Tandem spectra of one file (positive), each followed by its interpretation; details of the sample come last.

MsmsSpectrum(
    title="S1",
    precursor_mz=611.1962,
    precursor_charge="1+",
    peaks={136.079: 0.047, 153.017: (0.167, "C7H5O4+"), 177.054: (0.145, "C10H9O3+"), 195.028: (0.073, "C9H7O5+"), 301.072: (0.770, "C16H13O6+"), 302.074: 0.219, 303.086: (1.000, "C16H15O6+"), 304.089: 0.135, 413.123: (0.069, "C22H21O8+"), 463.124: 0.075}
)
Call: [M+H]+ of C28H34O15. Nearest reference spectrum Hesperidin, COc1ccc(C2CC(=O)c3c(O)cc(OC4OC(COC5OC(C)C(O)C(O)C5O)C(O)C(O)C4O)cc3O2)cc1O; the fit is partial, so an isomer is as likely. The spectrum does not separate it from Neohesperidin (COc1ccc(C2CC(=O)c3c(O)cc(OC4OC(CO)C(O)C(O)C4OC4OC(C)C(O)C(O)C4O)cc3O2)cc1O). Belongs to Phenylpropanoids and polyketides > Flavonoids. It comes off at 4.6 min.

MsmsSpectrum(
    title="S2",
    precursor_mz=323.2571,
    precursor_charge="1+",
    peaks={95.086: (0.782, "C7H11+"), 107.086: (0.651, "C8H11+"), 109.103: 0.572, 121.101: (0.591, "C9H13+"), 135.118: (0.753, "C10H15+"), 139.113: (0.620, "C9H15O+"), 149.132: (0.749, "C11H17+"), 163.150: (0.771, "C12H19+"), 265.247: 0.545, 323.255: (1.000, "C20H35O3+ precursor")}
)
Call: Composition C20H35O3+; not identified further. It comes off at 10.3 min.

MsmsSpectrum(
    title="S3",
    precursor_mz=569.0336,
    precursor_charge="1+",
    peaks={108.046: (0.093, "C6H6NO+"), 130.015: 0.021, 156.012: 1.000, 157.015: 0.068, 158.006: 0.033, 285.021: 0.636, 286.025: 0.093, 287.018: 0.193, 288.013: 0.025, 328.153: 0.014}
)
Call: Composition C20H19Cl2N8O4S2+; not identified further. Likely class: Benzene and substituted derivatives. It comes off at 3.7 min.

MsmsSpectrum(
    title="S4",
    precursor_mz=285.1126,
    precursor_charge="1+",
    peaks={115.054: (0.217, "C9H7+"), 135.046: (0.323, "C8H7O2+"), 143.050: (0.299, "C10H7O+"), 151.097: 0.082, 159.046: (0.112, "C10H7O2+"), 165.073: 0.071, 171.044: (0.331, "C11H7O2+"), 173.059: (0.123, "C11H9O2+"), 201.055: (1.000, "C12H9O3+ (C5H8O lost)"), 202.058: 0.125}
)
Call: Composition C17H17O4+; not identified further. It comes off at 8.0 min.

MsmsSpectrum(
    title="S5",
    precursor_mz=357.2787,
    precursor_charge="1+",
    peaks={105.070: (0.632, "C8H9+"), 109.101: (0.655, "C8H13+"), 119.085: (0.664, "C9H11+"), 133.102: (0.634, "C10H13+"), 135.119: (0.490, "C10H15+"), 149.133: (0.776, "C11H17+"), 161.134: (0.718, "C12H17+"), 187.147: (0.503, "C14H19+"), 215.177: (1.000, "C16H23+"), 357.278: (0.756, "C24H37O2+ precursor")}
)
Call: Composition C24H37O2+; not identified further. Likely class: Steroids and steroid derivatives. It comes off at 8.3 min.

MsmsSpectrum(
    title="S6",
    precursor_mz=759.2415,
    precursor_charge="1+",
    peaks={145.029: 0.034, 177.055: (0.154, "C10H9O3+"), 285.113: (0.042, "C17H17O4+"), 388.106: 0.058, 391.115: 1.000, 392.119: 0.236, 393.119: 0.057, 397.112: 0.054, 437.194: 0.085, 438.203: 0.049}
)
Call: Composition C42H40NaO12+; not identified further. Likely class: Diarylheptanoids. It comes off at 8.0 min.

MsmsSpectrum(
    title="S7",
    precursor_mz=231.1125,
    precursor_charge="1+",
    peaks={118.065: (0.245, "C8H8N+"), 120.079: (0.245, "C8H10N+"), 130.066: (0.236, "C9H8N+"), 143.074: 0.345, 144.080: (0.294, "C10H10N+ (C3H5NO2 lost)"), 146.066: 0.397, 154.062: 0.464, 158.096: (1.000, "C11H12N+ (C2H3NO2 lost)"), 167.074: 0.418, 168.081: (0.653, "C12H10N+ (CH5NO2 lost)")}
)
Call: Composition C13H15N2O2+; not identified further. It comes off at 2.7 min.
Ranked candidates for C13H14N2O2 [M+H]+: Tetrahydroharman-3-carboxylic acid, CC1NC(C(=O)O)Cc2c1[nH]c1ccccc21, p=15%; CC1(C(=O)O)NCCc2c1[nH]c1ccccc21, p=3%; none of these, p=82%

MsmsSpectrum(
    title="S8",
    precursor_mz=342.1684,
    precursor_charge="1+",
    peaks={146.064: 0.123, 194.075: 0.126, 205.067: 0.150, 229.154: 0.115, 231.169: 0.114, 233.061: 0.147, 237.089: (0.185, "C16H13O2+"), 265.085: (1.000, "C17H13O3+ (C3H11NO lost)"), 266.087: 0.182, 297.110: (0.277, "C18H17O4+ (C2H7N lost)")}
)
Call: Composition C20H24NO4+; not identified further. Likely class: Aporphines. It comes off at 3.5 min.

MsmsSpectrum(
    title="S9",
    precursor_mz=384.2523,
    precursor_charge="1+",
    peaks={117.070: (0.094, "C9H9+"), 131.052: 0.142, 135.045: (1.000, "C8H7O2+"), 136.048: 0.098, 161.060: (0.204, "C10H9O2+"), 175.072: 0.095, 187.075: (0.093, "C12H11O2+"), 283.164: 0.073, 284.171: 0.066, 311.161: (0.076, "C20H23O3+ (C4H11N lost)")}
)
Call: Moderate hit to guineensine, C(=CC=CC(=O)NCC(C)C)CCCCCCC=Cc1ccc2c(c1)OCO2; C24H33NO3 as [M+H]+. The formula is firmer than the structure. Chain isomers are possible. (Organoheterocyclic compounds > Benzodioxoles). It comes off at 11.0 min.

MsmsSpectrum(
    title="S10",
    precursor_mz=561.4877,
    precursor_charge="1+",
    peaks={119.087: (0.333, "C9H11+"), 149.137: 0.472, 151.112: (0.361, "C10H15O+"), 165.129: (0.304, "C11H17O+"), 175.149: (0.345, "C13H19+"), 179.144: (0.474, "C12H19O+"), 245.227: (1.000, "C18H29+"), 263.237: (0.505, "C18H31O+"), 264.242: 0.378, 561.491: (0.376, "C36H65O4+ precursor")}
)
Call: Composition C36H65O4+; not identified further. Likely class: Fatty Acyls. It comes off at 11.9 min.

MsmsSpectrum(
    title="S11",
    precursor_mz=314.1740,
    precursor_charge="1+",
    peaks={103.055: (0.326, "C8H7+"), 115.053: (0.224, "C9H7+"), 131.049: (1.000, "C9H7O+"), 141.070: (0.625, "C11H9+"), 161.061: (0.489, "C10H9O2+"), 169.065: (0.910, "C12H9O+"), 170.069: 0.367, 197.058: (0.384, "C13H9O2+"), 199.072: 0.288, 227.070: (0.475, "C14H11O3+ (C5H13N lost)")}
)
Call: Composition C19H24NO3+; not identified further. Likely class: Benzodioxoles. It comes off at 8.4 min.

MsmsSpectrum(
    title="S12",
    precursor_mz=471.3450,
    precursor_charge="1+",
    peaks={98.985: 0.253, 135.119: 0.189, 155.011: 0.609, 159.114: 0.112, 161.135: 0.119, 173.022: 0.123, 175.149: (0.137, "C13H19+"), 189.164: (0.237, "C14H21+"), 235.168: (0.234, "C15H23O2+"), 471.347: (1.000, "C30H47O4+ precursor")}
)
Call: Composition C30H47O4+; not identified further. It comes off at 10.1 min.
Ranked candidates for C30H46O4 [M+H]+: enoxolone, CC1(C(=O)O)CCC2(C)CCC3(C)C(=CC(=O)C4C5(C)CCC(O)C(C)(C)C5CCC43C)C2C1, p=13%; Dillenic acid B, CC1(C(=O)O)CCC2(C)CCC3(C)C(=CCC4C5(C)CC(=O)C(O)C(C)(C)C5CCC43C)C2C1, p=9%; CC1(OC=O)CCC2(C)CCC3(C)C(=CC(=O)C4C5(C)CCC(O)C(C)(C)C5CCC43C)C2C1, p=5%; none of these, p=73%

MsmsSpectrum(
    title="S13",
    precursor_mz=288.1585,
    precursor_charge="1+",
    peaks={105.031: 0.099, 105.071: (0.098, "C8H9+"), 117.070: (0.150, "C9H9+"), 120.095: 0.149, 135.044: (1.000, "C8H7O2+"), 136.050: 0.190, 138.094: 0.279, 145.092: 0.110, 161.057: 0.153, 288.157: (0.372, "C17H22NO3+ precursor")}
)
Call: Composition C17H22NO3+; not identified further. Likely class: Benzodioxoles. It comes off at 7.5 min.

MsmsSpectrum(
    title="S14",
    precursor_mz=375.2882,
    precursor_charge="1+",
    peaks={121.105: 0.351, 135.119: 0.321, 145.099: 0.345, 147.116: (0.695, "C11H15+"), 149.133: (0.337, "C11H17+"), 159.120: 0.415, 161.130: 0.487, 175.147: (0.329, "C13H19+"), 215.177: 0.375, 357.277: (1.000, "C24H37O2+ (H2O lost)")}
)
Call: Composition C24H39O3+; not identified further. Likely class: Steroids and steroid derivatives. It comes off at 7.8 min.

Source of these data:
Organism: Homo sapiens
Acquired on: maXis
Study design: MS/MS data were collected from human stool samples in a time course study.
Method: maXis instrument, MS/MS
Material: stool
Data set: Human Stool Study from Human Stool
Tags: Human, Time Course, Stool
